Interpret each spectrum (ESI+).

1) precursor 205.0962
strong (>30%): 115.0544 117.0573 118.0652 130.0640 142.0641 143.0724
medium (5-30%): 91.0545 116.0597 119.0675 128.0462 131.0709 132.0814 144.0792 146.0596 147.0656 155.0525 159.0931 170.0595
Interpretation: Neutral formula C11H12N2O2 ([M+H]+); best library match Tryptophan, SMILES NC(Cc1c[nH]c2ccccc12)C(=O)O. Belongs to Organoheterocyclic compounds > Indoles and derivatives. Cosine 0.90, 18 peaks. Retention 2.3 min.
Fragment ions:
  m/z 91.0545 C7H7+
  m/z 115.0544 C9H7+ loss of C2H6N2O2
  m/z 117.0573 C8H7N+•
  m/z 118.0652 C8H8N+ loss of C3H5NO2
  m/z 130.0640 C9H8N+ indolylmethyl (quinolinium)
  m/z 132.0814 C9H10N+ loss of C2H3NO2
  m/z 142.0641 C10H8N+ loss of CH5NO2
  m/z 143.0724 C10H9N+•
  m/z 144.0792 C10H10N+ loss of CH3NO2
  m/z 146.0596 C9H8NO+ loss of C2H5NO
  m/z 170.0595 C11H8NO+ loss of H2O + NH3

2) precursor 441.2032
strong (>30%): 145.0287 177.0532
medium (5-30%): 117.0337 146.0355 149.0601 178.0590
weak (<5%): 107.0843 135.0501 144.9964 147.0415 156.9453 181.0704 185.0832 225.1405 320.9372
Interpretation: C24H28N2O6, [M+H]+: Diferuloyl putrescine or an isomer (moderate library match). COc1cc(C=CC(=O)NCCCCNC(=O)C=Cc2ccc(O)c(OC)c2)ccc1O. (Phenols). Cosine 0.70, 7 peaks. Retention 4.2 min.
Fragment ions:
  m/z 117.0337 C8H5O+
  m/z 145.0287 C9H5O2+
  m/z 149.0601 C9H9O2+
  m/z 177.0532 C10H9O3+

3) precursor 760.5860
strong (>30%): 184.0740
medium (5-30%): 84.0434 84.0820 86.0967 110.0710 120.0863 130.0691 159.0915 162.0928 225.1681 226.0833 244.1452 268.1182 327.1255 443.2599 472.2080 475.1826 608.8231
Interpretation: [M+H]+ of PC 34:1, C42H82NO8P (rule-based lipid annotation). Retention 5.9 min.
Fragment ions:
  m/z 84.0434 C4H6NO+
  m/z 86.0967 C5H12N+
  m/z 226.0833 C7H17NO5P+
  m/z 268.1182 C13H18NO5+

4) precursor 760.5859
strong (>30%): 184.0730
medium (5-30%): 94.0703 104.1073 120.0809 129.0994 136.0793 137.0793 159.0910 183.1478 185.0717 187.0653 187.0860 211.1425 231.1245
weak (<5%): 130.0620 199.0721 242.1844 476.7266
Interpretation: Fragments are those of a phosphatidylcholine. Mass fits PC 34:1, C42H82NO8P, as [M+H]+. Retention 6.2 min.
Fragment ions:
  m/z 104.1073 C5H14NO+
  m/z 120.0809 C8H10N+
  m/z 199.0721 C6H16O5P+

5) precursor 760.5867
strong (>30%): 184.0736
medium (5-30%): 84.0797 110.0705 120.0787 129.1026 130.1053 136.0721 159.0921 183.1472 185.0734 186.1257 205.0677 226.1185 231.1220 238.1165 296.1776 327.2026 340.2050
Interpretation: phosphatidylcholine; PC 34:1; C42H82NO8P; [M+H]+. Retention 6.3 min.
Fragment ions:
  m/z 84.0797 C5H10N+
  m/z 226.1185 C8H21NO4P+
  m/z 231.1220 C11H19O5+

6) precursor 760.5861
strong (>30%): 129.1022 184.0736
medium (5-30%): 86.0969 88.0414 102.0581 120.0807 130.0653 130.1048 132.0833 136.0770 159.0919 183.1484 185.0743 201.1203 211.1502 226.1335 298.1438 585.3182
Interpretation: Lipid: PC 34:1 (C42H82NO8P, [M+H]+). Retention 6.3 min.
Fragment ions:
  m/z 86.0969 C5H12N+
  m/z 120.0807 C8H10N+
  m/z 130.0653 C9H8N+
  m/z 298.1438 C18H20NO3+

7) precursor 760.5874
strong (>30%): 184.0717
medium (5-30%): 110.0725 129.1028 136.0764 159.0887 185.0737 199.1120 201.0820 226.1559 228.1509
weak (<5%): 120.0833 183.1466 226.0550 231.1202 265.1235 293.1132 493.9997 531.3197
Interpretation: Fragments are those of a phosphatidylcholine. Mass fits PC 34:1, C42H82NO8P, as [M+H]+. Retention 6.5 min.
Fragment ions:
  m/z 136.0764 C8H10NO+
  m/z 199.1120 C14H15O+
  m/z 226.1559 C9H25NO3P+

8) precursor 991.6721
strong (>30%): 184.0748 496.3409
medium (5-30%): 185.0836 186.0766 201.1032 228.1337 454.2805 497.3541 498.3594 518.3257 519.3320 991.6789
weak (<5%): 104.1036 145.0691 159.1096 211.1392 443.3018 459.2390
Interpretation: The ion is C48H101N2O14P2+. Class: Glycerophospholipids. Confidence 0.98. Retention 6.6 min.
Fragment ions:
  m/z 228.1337 C8H23NO4P+
  m/z 991.6789 C48H101N2O14P2+ precursor

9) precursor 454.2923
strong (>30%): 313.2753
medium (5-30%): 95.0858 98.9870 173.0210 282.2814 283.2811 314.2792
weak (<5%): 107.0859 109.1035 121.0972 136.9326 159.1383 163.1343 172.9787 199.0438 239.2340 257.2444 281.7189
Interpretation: LPE 16:0, C21H44NO7P, [M+H]+; lysophosphatidylethanolamine by its class-specific fragments. Branching and the place of the chain on the backbone are not determined. Retention 6.6 min.
Fragment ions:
  m/z 95.0858 C7H11+
  m/z 173.0210 C3H10O6P+
  m/z 313.2753 C19H37O3+

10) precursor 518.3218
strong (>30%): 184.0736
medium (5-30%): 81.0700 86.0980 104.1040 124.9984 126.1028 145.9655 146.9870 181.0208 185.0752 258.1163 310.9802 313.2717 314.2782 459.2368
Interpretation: The ion is C24H50NNaO7P+. Class: Glycerophospholipids. Confidence 1.00. Retention 6.6 min.
Fragment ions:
  m/z 81.0700 C6H9+
  m/z 313.2717 C19H37O3+

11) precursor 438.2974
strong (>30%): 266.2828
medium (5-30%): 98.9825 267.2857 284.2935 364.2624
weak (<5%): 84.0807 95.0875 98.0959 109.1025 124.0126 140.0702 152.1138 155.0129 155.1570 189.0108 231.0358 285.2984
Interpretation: Tentative: LPE O-16:1 (C21H44NO6P, [M+H]+). Class: ether lysophosphatidylethanolamine. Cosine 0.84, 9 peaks. Retention 6.8 min.
Fragment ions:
  m/z 84.0807 C5H10N+
  m/z 98.0959 C6H12N+
  m/z 266.2828 C18H36N+
  m/z 284.2935 C18H38NO+
  m/z 364.2624 C18H39NO4P+ loss of C3H6O2

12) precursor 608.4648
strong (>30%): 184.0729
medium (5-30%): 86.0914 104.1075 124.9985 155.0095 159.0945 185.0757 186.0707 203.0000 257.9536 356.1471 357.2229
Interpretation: Fragments are those of a lysophosphatidylcholine. Mass fits LPC 24:0, C32H66NO7P, as [M+H]+. Retention 6.8 min.
Fragment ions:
  m/z 104.1075 C5H14NO+
  m/z 124.9985 C2H6O4P+
  m/z 155.0095 C3H8O5P+

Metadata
Organism or sample type: Mus musculus
Instrument: maXis
Run details: material: esophagus; treatment: gavage of Glycocholic acid; extract: methanol-water (7:3); health: healthy; background: antibiotic treated (ampicillin, vancomycin, neomycin, metronidazole); method: C18 reverse phase, ESI positive, maXis Impact HD
Project: Antibiotic Mice All Tissue
